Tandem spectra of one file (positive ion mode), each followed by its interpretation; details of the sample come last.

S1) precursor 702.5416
135.116 [5.4] "C10H15+"
184.074 [8.3]
265.252 [6.3] "C18H33O+"
266.282 [8.3] "C18H36N+"
279.267 [19.1] "C19H35O+"
308.292 [5.3] "C20H38NO+"
337.273 [100.0] "C21H37O3+"
338.275 [19.4]
339.288 [99.7] "C21H39O3+"
340.293 [19.4]
364.258 [22.6] "C18H39NO4P+"
365.263 [6.0]
438.295 [5.2] "C21H45NO6P+"
561.523 [8.0] "C37H69O3+"
ID: Composition C39H77NO7P+; not identified further. Confidence 1.00. Observed at 790 s.

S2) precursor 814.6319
146.980 [11.8]
184.074 [100.0]
185.081 [5.1]
207.998 [12.5]
607.552 [5.3]
627.533 [7.9]
628.535 [5.2] "C37H75NO4P+"
751.523 [10.6]
752.528 [7.9]
810.599 [5.8]
811.599 [14.7]
812.555 [6.3]
812.613 [17.3]
814.629 [5.6] "precursor"
ID: Likely formula C46H88NO8P ([M+H]+, ion C46H89NO8P+). Confidence 0.94. Observed at 770 s.

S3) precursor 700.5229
95.085 [6.5] "C7H11+"
109.102 [10.4] "C8H13+"
121.103 [8.2]
149.138 [6.7]
266.285 [13.7] "C18H36N+"
279.267 [25.1] "C19H35O+"
308.298 [7.0]
337.272 [100.0] "C21H37O3+"
338.271 [16.2]
339.286 [86.9] "C21H39O3+"
340.294 [18.7]
364.257 [32.1] "C18H39NO4P+"
365.258 [8.4]
559.503 [12.6] "C37H67O3+"
ID: Likely formula C39H74NO7P ([M+H]+, ion C39H75NO7P+). Confidence 0.94. Observed at 756 s.

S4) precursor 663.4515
383.142 [11.1] "C22H24O4P+"
439.201 [23.4] "C26H32O4P+"
440.206 [11.9]
495.264 [100.0] "C30H40O4P+"
496.265 [31.2]
551.324 [70.7]
552.328 [17.3]
553.323 [9.4]
607.390 [29.2] "C38H56O4P+ loss of C4H8"
608.387 [9.9]
663.444 [12.6]
ID: Level 2: Tris(2,4-di-tert-butylphenyl)phosphate | C42H63O4P | [M+H]+ | CC(C)(C)c1ccc(OP(=O)(Oc2ccc(C(C)(C)C)cc2C(C)(C)C)Oc2ccc(C(C)(C)C)cc2C(C)(C)C)c(C(C)(C)C)c1. Observed at 779 s.

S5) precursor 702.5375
95.085 [8.5] "C7H11+"
184.073 [12.7]
266.281 [13.5] "C18H36N+"
279.265 [19.1] "C19H35O+"
337.271 [100.0] "C21H37O3+"
338.272 [26.7]
339.287 [86.3] "C21H39O3+"
340.293 [18.5]
364.259 [15.3]
563.537 [6.9] "C37H71O3+"
607.395 [8.4]
685.433 [37.4]
686.428 [13.7]
687.437 [8.3]
ID: Composition C39H77NO7P+; not identified further. Confidence 0.99. Observed at 781 s.

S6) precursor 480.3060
95.088 [6.2]
107.089 [8.9]
109.099 [8.2]
121.104 [11.5]
135.116 [6.6] "C10H15+"
139.113 [7.3]
189.165 [5.3] "C14H21+"
265.257 [5.6]
308.302 [13.0]
313.965 [6.9]
337.265 [11.7]
339.287 [100.0] "C21H39O3+"
340.290 [12.9]
341.294 [5.8]
ID: Level 3: LPE 18:1 | C23H46NO7P | [M+H]+. Observed at 797 s.

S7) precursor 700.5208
97.099 [5.6]
109.100 [10.3] "C8H13+"
135.117 [13.7] "C10H15+"
211.091 [5.3]
261.253 [7.2]
266.286 [10.4] "C18H36N+"
279.263 [17.5]
337.271 [100.0] "C21H37O3+"
338.271 [22.2]
339.287 [70.2] "C21H39O3+"
340.291 [15.7]
364.255 [22.2]
559.500 [4.4]
ID: Likely formula C39H74NO7P ([M+H]+, ion C39H75NO7P+). Confidence 0.94. Observed at 754 s.

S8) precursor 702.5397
81.072 [6.0]
109.103 [6.0]
121.101 [8.9] "C9H13+"
261.226 [6.7]
266.284 [14.4] "C18H36N+"
279.268 [16.8] "C19H35O+"
280.267 [6.0]
306.281 [6.4] "C20H36NO+"
337.273 [100.0] "C21H37O3+"
338.274 [27.1]
339.288 [83.6] "C21H39O3+"
340.290 [24.6]
364.256 [33.5]
561.528 [9.3]
ID: Likely formula C39H76NO7P ([M+H]+, ion C39H77NO7P+). Confidence 0.92. Observed at 779 s.

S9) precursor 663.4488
439.201 [29.1] "C26H32O4P+"
440.208 [8.1]
495.261 [100.0] "C30H40O4P+"
496.267 [39.9]
497.263 [7.2]
551.325 [72.3] "C34H48O4P+"
552.328 [32.8]
553.327 [6.2]
607.389 [43.1] "C38H56O4P+ loss of C4H8"
608.388 [19.3]
663.443 [19.2]
ID: Composition C42H64O4P+; not identified further. Likely class: Organic phosphoric acids and derivatives. Confidence 0.95. Observed at 780 s.

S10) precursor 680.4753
439.200 [14.2] "C26H32O4P+"
495.262 [88.9] "C30H40O4P+"
496.266 [28.0]
497.267 [5.8]
551.325 [100.0] "C34H48O4P+"
552.329 [32.3]
553.330 [6.8]
607.386 [89.6] "C38H56O4P+ loss of C4H11N"
608.390 [34.1]
609.394 [6.9]
663.449 [48.7] "C42H64O4P+ loss of NH3"
664.451 [20.9]
665.455 [6.7]
ID: Composition C42H67NO4P+; not identified further. Confidence 0.91. Observed at 781 s.

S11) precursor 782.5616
86.096 [11.9] "C5H12N+"
146.981 [79.1] "C2H5NaO4P+"
184.073 [100.0]
185.073 [4.7]
339.288 [4.4]
361.274 [4.5]
577.517 [25.8]
578.524 [17.3]
599.495 [49.8]
600.499 [21.4]
723.489 [48.0]
724.494 [24.5]
782.559 [45.8] "precursor"
ID: [M+Na]+ of C42H82NO8P. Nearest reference: PC 34:1; the fit is partial. Sum composition; the individual chains are not resolved. Observed at 763 s.

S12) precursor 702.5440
121.103 [5.1]
135.116 [9.8] "C10H15+"
279.270 [9.9]
280.276 [6.1]
311.256 [5.1] "C19H35O3+"
314.287 [4.1]
337.275 [100.0] "C21H37O3+"
338.281 [12.4]
339.291 [93.0]
340.290 [18.7]
364.262 [16.1]
365.265 [5.4]
438.297 [4.1] "C21H45NO6P+"
559.508 [8.0] "C37H67O3+"
ID: Composition C39H77NO7P+; not identified further. Likely class: Glycerophospholipids. Confidence 0.99. Observed at 775 s.

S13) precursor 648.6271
135.118 [4.1] "C10H15+"
252.270 [7.7] "C17H34N+"
253.267 [5.4]
254.244 [4.1]
264.268 [100.0] "C18H34N+"
265.266 [19.9]
282.276 [15.6]
283.284 [8.2]
400.204 [4.0]
557.414 [4.2]
630.618 [10.5] "C42H80NO2+ loss of H2O"
632.612 [5.0]
ID: Fragments are those of a ceramide. Mass fits Cer 18:1;O2/24:1, C42H81NO3, as [M+H]+. Observed at 758 s.

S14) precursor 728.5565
135.116 [13.4] "C10H15+"
184.073 [17.2]
307.300 [11.7] "C21H39O+"
337.270 [100.0] "C21H37O3+"
338.279 [19.1] "C17H41NO3P+"
339.289 [67.2] "C21H39O3+"
390.277 [14.5]
392.285 [14.3]
585.527 [33.9] "C39H69O3+"
586.532 [13.7]
587.524 [16.2]
681.479 [11.5]
682.476 [26.9]
725.523 [16.6]
ID: Composition C41H79NO7P+; not identified further. Likely class: Glycerophospholipids. Confidence 0.91. Observed at 756 s.

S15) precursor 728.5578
164.007 [12.4]
184.073 [13.4]
307.301 [8.2] "C21H39O+"
337.274 [100.0] "C21H37O3+"
338.276 [33.7]
339.287 [66.4] "C21H39O3+"
340.291 [13.9]
390.272 [21.6] "C20H41NO4P+"
392.293 [7.5]
585.521 [15.3] "C39H69O3+"
586.524 [7.6]
587.536 [12.2] "C39H71O3+"
685.431 [10.2]
726.528 [10.2]
ID: Composition C41H79NO7P+; not identified further. Confidence 0.99. Observed at 791 s.

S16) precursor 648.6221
153.052 [5.4]
221.152 [7.2] "C14H21O2+"
252.268 [11.0] "C17H34N+"
264.267 [100.0] "C18H34N+"
265.276 [15.1]
266.287 [6.3]
282.283 [25.6]
291.266 [7.3] "C20H35O+"
630.607 [7.0]
630.651 [10.9]
631.615 [9.6]
632.617 [12.5]
645.545 [6.5]
646.505 [9.9]
ID: Likely formula C42H81NO3 ([M+H]+, ion C42H82NO3+). Likely class: Sphingolipids. Confidence 0.95. Observed at 752 s.

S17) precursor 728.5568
95.087 [6.7]
164.009 [11.8]
184.075 [13.3]
337.274 [100.0] "C21H37O3+"
338.274 [20.8]
339.287 [72.4] "C21H39O3+"
340.290 [12.5]
390.275 [11.4]
392.293 [13.6]
585.521 [11.2] "C39H69O3+"
587.537 [8.5] "C39H71O3+"
682.479 [8.1]
685.440 [10.4]
725.525 [8.6]
ID: Composition C41H79NO7P+; not identified further. Confidence 1.00. Observed at 790 s.

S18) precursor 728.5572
184.074 [16.5]
337.274 [100.0] "C21H37O3+"
338.277 [20.0]
339.288 [70.3] "C21H39O3+"
340.297 [13.8] "C24H38N+"
390.274 [10.2] "C20H41NO4P+"
392.290 [10.3] "C20H43NO4P+"
585.518 [20.9]
589.546 [8.0]
682.484 [14.2]
685.436 [39.4]
686.436 [20.1]
687.441 [9.2]
725.528 [8.0]
ID: Composition C41H79NO7P+; not identified further. Confidence 0.93. Observed at 788 s.

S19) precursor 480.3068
93.071 [15.1]
96.091 [7.5]
121.107 [7.1]
123.123 [8.3]
138.058 [9.3]
149.134 [7.2] "C11H17+"
165.167 [7.5]
176.155 [8.6]
195.101 [8.8] "C11H15O3+"
265.248 [10.5]
337.275 [7.6] "C21H37O3+"
338.271 [13.3]
339.288 [100.0] "C21H39O3+"
340.291 [15.6]
ID: Level 3: LPE 18:1 | C23H46NO7P | [M+H]+. Observed at 790 s.

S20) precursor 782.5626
86.101 [6.0]
146.981 [96.0] "C2H5NaO4P+"
164.992 [14.4] "C2H7NaO5P+"
184.073 [100.0]
389.310 [9.2]
577.516 [38.8]
578.520 [7.7]
599.494 [69.4]
600.497 [15.7]
601.502 [10.7]
723.489 [66.0] "C39H73NaO8P+ loss of C3H9N"
724.495 [25.2]
725.497 [7.9]
782.563 [80.9] "precursor"
ID: Composition C42H82NNaO8P+; not identified further. Confidence 0.97. Observed at 761 s.

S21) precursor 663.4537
439.203 [19.5] "C26H32O4P+"
440.216 [10.0]
495.268 [100.0] "C30H40O4P+"
495.375 [4.9]
496.268 [29.7]
551.327 [38.5] "C34H48O4P+"
552.328 [14.7]
553.360 [5.8]
607.390 [21.4] "C38H56O4P+ loss of C4H8"
608.403 [11.3]
609.398 [6.3]
648.623 [7.9]
661.432 [5.9]
663.458 [8.9] "precursor"
ID: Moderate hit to Tris(2,4-di-tert-butylphenyl)phosphate, CC(C)(C)c1ccc(OP(=O)(Oc2ccc(C(C)(C)C)cc2C(C)(C)C)Oc2ccc(C(C)(C)C)cc2C(C)(C)C)c(C(C)(C)C)c1; C42H63O4P as [M+H]+. The formula is firmer than the structure. Observed at 778 s.

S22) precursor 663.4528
383.142 [5.3] "C22H24O4P+"
439.203 [33.3] "C26H32O4P+"
440.202 [7.5]
495.264 [100.0] "C30H40O4P+"
496.268 [29.1]
497.276 [5.5] "C30H42O4P+"
551.326 [77.6] "C34H48O4P+"
552.330 [26.8]
607.390 [33.6] "C38H56O4P+ loss of C4H8"
608.392 [9.9]
663.458 [9.6] "precursor"
ID: Putatively Tris(2,4-di-tert-butylphenyl)phosphate (C42H63O4P, [M+H]+): CC(C)(C)c1ccc(OP(=O)(Oc2ccc(C(C)(C)C)cc2C(C)(C)C)Oc2ccc(C(C)(C)C)cc2C(C)(C)C)c(C(C)(C)C)c1. Observed at 784 s.

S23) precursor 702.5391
97.104 [9.0]
107.089 [8.4]
121.103 [8.9]
261.256 [6.8] "C19H33+"
266.283 [17.9] "C18H36N+"
279.270 [11.3] "C19H35O+"
306.281 [7.8] "C20H36NO+"
337.272 [90.4] "C21H37O3+"
338.274 [16.2]
339.286 [100.0] "C21H39O3+"
340.290 [22.4]
364.259 [29.9] "C18H39NO4P+"
685.435 [32.9]
686.435 [29.2]
ID: Composition C39H77NO7P+; not identified further. Confidence 0.99. Observed at 783 s.

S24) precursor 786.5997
184.074 [100.0]
185.078 [6.0]
603.535 [11.3] "C39H71O4+"
605.552 [20.5] "C39H73O4+"
606.553 [4.9]
786.596 [4.0] "precursor"
ID: Lipid: PC 36:2 (C44H84NO8P, [M+H]+). Observed at 803 s.

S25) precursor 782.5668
146.983 [32.0]
164.993 [4.3]
184.074 [100.0]
577.520 [11.8]
578.522 [4.6]
599.501 [24.3]
600.502 [8.0]
601.514 [5.2]
723.493 [23.1] "C39H73NaO8P+ loss of C3H9N"
724.499 [10.7]
782.567 [34.5] "precursor"
ID: Composition C42H82NNaO8P+; not identified further. Likely class: Glycerophospholipids. Confidence 0.97. Observed at 794 s.

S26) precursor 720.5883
164.009 [19.2]
184.073 [100.0]
185.077 [9.1]
279.273 [7.6]
439.212 [7.4]
561.524 [6.2] "C37H69O3+"
577.522 [11.1] "C37H69O4+"
578.520 [5.2]
583.500 [6.7]
679.464 [23.3]
680.458 [6.5]
681.471 [9.2]
718.574 [5.3]
720.593 [10.3] "precursor"
ID: ether phosphatidylcholine; PC O-32:0; C40H82NO7P; [M+H]+. Observed at 792 s.

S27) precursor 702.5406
184.075 [8.0]
266.284 [10.7] "C18H36N+"
279.269 [14.4] "C19H35O+"
337.273 [93.0] "C21H37O3+"
338.277 [19.8]
339.287 [100.0] "C21H39O3+"
340.291 [21.5]
364.260 [32.7]
365.263 [7.6]
438.291 [6.1]
559.503 [5.3]
561.521 [8.7] "C37H69O3+"
563.543 [4.2] "C37H71O3+"
685.453 [4.5]
ID: Composition C39H77NO7P+; not identified further. Likely class: Glycerophospholipids. Confidence 1.00. Observed at 788 s.

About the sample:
Organism or sample type: Homo sapiens
MS platform: maXis
Study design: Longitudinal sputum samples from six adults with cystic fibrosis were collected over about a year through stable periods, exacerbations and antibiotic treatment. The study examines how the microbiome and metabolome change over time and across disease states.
Preparation in this study: Sputum extracted with ethyl acetate then methanol, diluted in methanol with ampicillin internal standard; Bruker maXis Impact II LC-MS/MS, Kinetex C18 UPLC column, 14 min water-acetonitrile gradient.
This injection: extract: ethyl acetate and methanol; material: sputum; clinical group: cystic fibrosis; method: Bruker maXis Impact II, C18 reversed-phase LC-MS/MS
Dataset: Longitudinal CF Sputum Samples
MassIVE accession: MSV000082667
